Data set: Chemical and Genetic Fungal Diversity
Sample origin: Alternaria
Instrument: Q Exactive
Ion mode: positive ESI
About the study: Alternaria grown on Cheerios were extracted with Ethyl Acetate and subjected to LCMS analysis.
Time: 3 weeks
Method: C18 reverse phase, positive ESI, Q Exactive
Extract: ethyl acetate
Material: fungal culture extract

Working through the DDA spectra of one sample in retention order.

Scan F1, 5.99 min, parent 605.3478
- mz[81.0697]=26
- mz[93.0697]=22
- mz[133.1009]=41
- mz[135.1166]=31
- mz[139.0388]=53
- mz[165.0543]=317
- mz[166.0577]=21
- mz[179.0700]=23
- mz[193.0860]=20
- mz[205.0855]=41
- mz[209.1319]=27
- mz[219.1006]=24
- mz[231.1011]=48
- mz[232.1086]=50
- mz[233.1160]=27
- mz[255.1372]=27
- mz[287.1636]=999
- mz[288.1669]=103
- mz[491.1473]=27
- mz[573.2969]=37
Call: Unassigned.

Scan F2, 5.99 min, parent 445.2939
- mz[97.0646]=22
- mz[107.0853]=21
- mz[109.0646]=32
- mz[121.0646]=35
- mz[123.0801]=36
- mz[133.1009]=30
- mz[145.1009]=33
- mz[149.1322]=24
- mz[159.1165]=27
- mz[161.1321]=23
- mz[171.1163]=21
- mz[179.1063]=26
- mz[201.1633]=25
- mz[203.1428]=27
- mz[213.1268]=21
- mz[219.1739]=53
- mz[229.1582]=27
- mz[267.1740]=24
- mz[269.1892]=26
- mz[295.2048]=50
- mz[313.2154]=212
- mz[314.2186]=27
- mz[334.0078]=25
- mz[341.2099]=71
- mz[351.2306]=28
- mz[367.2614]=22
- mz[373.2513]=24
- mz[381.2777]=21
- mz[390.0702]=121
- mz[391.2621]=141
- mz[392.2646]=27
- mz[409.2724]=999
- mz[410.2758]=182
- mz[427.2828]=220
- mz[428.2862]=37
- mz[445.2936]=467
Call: Main product ions: 427.2828 C27H39O4+, 409.2724 C27H37O3+. Composition C27H41O5+; not identified further.

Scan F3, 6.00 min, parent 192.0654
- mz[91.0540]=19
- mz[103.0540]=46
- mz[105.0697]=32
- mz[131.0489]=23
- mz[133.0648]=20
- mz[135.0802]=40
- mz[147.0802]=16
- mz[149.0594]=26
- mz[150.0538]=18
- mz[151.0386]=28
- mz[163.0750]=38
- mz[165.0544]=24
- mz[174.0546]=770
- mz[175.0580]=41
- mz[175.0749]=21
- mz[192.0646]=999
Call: Composition C10H10NO3+; not identified further.

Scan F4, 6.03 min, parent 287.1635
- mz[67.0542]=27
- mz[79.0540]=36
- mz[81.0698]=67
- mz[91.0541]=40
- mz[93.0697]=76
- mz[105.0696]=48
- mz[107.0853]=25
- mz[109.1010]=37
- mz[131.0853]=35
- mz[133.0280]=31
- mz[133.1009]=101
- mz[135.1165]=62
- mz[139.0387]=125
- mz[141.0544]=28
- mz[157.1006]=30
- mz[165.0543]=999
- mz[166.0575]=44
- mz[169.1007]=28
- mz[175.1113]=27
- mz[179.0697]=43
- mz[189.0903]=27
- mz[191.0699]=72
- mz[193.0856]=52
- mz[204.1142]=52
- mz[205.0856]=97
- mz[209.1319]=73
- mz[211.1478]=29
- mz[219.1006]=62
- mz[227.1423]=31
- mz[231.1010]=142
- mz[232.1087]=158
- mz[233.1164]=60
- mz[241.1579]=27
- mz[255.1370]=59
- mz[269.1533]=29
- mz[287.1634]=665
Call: Main product ions: 231.1010 C14H15O3+, 205.0856 C12H13O3+, 165.0543 C9H9O3+, 139.0387 C7H7O3+, 133.1009 C10H13+, 93.0697 C7H9+. Composition C18H23O3+; not identified further.

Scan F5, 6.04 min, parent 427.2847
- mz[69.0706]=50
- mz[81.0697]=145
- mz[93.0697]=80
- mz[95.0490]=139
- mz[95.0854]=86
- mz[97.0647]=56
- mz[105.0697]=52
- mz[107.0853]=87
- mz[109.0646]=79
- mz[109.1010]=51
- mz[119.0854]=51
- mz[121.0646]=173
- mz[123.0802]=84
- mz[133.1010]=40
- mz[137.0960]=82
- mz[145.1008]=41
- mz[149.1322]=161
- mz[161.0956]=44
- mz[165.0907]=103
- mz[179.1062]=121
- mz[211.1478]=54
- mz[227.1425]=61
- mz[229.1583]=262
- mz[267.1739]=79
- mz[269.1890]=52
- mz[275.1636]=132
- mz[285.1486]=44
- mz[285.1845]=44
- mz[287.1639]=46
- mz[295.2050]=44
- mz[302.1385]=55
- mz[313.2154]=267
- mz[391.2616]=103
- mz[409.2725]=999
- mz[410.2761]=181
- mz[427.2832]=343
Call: Composition C27H39O4+; not identified further.

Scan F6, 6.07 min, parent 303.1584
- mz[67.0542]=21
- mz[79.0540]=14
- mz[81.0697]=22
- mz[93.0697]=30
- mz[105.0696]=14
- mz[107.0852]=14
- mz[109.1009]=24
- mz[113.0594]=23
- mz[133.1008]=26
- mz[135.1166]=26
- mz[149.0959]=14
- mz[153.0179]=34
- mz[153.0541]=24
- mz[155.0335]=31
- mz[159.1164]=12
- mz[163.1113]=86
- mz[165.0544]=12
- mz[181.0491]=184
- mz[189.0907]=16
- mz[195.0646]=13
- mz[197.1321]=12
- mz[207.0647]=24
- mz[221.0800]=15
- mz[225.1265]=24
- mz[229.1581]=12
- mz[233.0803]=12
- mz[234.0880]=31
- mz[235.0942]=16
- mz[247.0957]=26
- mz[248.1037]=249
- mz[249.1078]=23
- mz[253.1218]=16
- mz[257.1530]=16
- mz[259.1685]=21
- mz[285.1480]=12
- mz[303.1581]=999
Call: Composition C18H23O4+; not identified further.

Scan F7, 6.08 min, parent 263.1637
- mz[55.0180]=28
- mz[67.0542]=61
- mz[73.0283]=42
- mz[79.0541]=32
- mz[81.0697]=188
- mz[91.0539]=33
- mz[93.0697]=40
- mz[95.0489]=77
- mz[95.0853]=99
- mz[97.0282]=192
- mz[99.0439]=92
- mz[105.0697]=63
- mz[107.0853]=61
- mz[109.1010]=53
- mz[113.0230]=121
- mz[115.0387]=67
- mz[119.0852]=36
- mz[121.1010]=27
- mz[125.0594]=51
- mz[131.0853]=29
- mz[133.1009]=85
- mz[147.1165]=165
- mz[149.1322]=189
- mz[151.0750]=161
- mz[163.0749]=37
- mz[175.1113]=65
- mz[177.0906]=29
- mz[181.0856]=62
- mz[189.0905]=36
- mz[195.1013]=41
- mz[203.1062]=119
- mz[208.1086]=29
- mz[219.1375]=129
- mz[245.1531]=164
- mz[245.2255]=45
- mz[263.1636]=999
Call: Peaks explained: 149.1322 C11H17+, 97.0282 C5H5O2+. Composition C16H23O3+; not identified further.
Chance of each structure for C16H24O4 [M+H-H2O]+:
  CC1CCCC=CC2CC(O)CC2C(O)C=CC(=O)O1: 0.28
  something else: 0.72

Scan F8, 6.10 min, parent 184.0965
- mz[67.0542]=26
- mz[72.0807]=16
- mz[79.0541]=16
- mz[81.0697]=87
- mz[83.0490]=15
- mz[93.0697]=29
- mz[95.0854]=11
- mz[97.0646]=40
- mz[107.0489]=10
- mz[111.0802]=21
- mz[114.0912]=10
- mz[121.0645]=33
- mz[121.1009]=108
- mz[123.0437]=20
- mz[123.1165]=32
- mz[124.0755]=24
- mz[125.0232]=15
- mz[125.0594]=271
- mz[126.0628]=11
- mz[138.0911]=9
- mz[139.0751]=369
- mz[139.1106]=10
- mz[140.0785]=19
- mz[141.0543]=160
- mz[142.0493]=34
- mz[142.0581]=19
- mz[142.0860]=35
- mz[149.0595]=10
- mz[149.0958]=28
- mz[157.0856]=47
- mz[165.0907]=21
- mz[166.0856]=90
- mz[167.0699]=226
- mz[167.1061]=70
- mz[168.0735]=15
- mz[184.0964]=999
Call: C9H14NO3+; most likely C9H13NO3 as [M+H]+. No structure assigned.
Chance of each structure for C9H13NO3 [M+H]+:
  3-Aipta, CC(=O)C1=C(O)C(C(C)C)NC1=O: 0.20
  something else: 0.80

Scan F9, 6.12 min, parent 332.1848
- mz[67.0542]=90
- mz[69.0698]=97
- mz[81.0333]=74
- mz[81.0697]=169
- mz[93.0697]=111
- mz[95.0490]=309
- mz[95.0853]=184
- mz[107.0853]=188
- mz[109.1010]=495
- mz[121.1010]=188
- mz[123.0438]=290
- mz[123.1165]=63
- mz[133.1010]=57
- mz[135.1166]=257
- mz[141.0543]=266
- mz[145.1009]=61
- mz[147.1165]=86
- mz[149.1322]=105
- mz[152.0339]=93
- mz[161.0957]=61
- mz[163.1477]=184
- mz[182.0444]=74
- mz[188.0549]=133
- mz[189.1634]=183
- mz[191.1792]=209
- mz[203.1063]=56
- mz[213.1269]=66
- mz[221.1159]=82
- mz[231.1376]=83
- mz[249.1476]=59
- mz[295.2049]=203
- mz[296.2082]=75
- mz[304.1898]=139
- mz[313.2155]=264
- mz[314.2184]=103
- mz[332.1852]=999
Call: Assigned ions: 191.1792 C14H23+, 141.0543 C7H9O3+, 135.1166 C10H15+, 123.0438 C7H7O2+, 109.1010 C8H13+, 95.0490 C6H7O+. Composition C19H26NO4+; not identified further.

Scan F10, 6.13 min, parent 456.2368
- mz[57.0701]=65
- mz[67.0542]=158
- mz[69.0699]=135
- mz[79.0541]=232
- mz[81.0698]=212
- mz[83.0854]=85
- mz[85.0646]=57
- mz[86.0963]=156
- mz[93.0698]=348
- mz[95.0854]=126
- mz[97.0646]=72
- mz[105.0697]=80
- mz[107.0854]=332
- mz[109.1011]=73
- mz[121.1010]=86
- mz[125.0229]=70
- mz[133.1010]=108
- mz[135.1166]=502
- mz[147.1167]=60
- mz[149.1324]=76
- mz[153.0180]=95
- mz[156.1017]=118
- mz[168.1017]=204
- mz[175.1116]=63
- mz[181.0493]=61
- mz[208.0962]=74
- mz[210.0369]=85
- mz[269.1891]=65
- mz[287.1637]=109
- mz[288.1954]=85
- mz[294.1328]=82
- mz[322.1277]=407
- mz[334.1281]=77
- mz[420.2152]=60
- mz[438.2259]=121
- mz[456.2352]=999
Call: Ion formula probably C26H34NO6+.

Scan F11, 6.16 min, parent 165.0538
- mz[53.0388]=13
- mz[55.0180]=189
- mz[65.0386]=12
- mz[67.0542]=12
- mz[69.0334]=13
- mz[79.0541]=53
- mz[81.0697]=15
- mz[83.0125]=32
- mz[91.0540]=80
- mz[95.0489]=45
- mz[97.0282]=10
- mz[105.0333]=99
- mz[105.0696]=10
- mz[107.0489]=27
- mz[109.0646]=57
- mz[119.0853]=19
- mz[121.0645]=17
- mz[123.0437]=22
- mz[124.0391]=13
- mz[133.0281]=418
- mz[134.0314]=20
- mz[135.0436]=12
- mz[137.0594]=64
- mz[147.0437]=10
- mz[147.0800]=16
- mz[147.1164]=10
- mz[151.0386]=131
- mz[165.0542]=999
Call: Composition C9H9O3+; not identified further. Possibly formed in the source.

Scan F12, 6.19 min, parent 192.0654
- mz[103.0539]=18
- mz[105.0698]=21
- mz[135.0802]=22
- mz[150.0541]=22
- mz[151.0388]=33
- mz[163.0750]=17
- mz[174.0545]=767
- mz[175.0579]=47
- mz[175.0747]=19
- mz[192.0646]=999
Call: Composition C10H10NO3+; not identified further.

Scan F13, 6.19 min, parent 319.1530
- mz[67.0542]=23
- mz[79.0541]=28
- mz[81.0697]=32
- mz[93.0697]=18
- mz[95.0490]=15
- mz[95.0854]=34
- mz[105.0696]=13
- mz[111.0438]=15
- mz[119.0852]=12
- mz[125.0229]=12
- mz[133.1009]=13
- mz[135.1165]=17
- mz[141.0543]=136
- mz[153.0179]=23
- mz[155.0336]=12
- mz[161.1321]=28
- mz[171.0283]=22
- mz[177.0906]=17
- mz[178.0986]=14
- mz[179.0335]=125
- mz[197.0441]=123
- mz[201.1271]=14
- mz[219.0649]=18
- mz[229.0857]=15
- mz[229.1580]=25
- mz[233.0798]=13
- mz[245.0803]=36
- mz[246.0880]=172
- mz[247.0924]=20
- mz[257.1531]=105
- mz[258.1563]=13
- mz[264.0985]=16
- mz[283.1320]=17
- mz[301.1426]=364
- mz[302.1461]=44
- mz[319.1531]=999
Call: Composition C18H23O5+; not identified further.

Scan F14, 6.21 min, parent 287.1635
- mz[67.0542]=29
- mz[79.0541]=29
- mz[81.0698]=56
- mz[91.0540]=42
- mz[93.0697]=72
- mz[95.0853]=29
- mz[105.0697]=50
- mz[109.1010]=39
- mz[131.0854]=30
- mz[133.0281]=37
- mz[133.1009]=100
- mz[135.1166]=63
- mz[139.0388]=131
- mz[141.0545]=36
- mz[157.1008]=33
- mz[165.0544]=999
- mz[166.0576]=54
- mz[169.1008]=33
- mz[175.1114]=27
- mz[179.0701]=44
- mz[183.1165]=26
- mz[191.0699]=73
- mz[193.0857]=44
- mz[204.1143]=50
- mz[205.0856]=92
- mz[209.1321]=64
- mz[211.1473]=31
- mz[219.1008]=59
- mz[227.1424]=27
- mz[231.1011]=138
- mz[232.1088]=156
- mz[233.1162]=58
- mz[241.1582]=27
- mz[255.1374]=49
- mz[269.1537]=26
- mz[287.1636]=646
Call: Composition C18H23O3+; not identified further. Possibly formed in the source.

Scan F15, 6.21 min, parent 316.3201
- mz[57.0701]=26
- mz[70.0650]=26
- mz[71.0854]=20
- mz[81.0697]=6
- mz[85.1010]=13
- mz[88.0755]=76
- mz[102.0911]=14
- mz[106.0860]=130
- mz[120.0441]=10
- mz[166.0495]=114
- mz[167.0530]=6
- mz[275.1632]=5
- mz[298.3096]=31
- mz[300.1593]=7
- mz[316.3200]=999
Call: Composition C19H42NO2+; not identified further.

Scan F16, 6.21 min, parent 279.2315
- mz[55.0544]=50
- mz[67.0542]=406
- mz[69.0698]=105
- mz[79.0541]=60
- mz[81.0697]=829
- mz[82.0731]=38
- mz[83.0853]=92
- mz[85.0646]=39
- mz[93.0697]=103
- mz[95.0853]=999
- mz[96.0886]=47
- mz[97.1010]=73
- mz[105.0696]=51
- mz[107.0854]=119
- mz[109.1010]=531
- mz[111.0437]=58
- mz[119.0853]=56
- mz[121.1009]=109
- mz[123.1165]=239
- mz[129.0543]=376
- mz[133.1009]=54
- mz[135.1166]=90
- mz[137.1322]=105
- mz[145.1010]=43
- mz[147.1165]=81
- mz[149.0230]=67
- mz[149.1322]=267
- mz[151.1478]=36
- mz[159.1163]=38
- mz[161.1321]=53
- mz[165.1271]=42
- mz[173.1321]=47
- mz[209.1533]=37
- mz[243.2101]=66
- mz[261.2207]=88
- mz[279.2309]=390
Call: Composition C18H31O2+; not identified further. Likely class: Fatty Acyls.

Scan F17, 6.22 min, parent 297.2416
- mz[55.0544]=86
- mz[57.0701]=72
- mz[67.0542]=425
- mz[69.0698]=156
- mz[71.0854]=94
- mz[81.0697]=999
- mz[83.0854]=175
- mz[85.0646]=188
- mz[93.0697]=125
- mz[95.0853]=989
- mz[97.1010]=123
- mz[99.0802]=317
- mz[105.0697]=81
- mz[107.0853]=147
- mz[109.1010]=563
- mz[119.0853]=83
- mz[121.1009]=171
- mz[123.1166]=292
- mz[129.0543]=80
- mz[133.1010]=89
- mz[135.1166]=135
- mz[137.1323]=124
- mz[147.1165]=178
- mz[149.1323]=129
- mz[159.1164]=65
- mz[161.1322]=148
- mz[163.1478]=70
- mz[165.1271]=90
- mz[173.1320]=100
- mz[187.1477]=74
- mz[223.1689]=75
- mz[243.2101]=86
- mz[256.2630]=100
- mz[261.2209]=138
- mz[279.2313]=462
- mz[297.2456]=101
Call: Composition C18H33O3+; not identified further.

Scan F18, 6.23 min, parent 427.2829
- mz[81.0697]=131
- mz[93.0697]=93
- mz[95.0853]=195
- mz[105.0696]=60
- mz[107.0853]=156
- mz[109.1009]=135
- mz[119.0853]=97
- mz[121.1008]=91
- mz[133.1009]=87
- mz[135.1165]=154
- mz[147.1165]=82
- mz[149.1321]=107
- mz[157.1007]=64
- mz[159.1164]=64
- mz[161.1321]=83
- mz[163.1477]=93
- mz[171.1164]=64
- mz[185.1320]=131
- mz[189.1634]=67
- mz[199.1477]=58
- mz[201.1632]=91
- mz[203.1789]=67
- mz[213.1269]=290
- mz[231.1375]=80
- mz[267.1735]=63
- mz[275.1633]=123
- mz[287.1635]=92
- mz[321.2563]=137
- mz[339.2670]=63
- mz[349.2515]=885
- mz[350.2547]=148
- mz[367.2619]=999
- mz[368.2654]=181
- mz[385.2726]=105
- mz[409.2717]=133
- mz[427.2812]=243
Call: Composition C27H39O4+; not identified further.
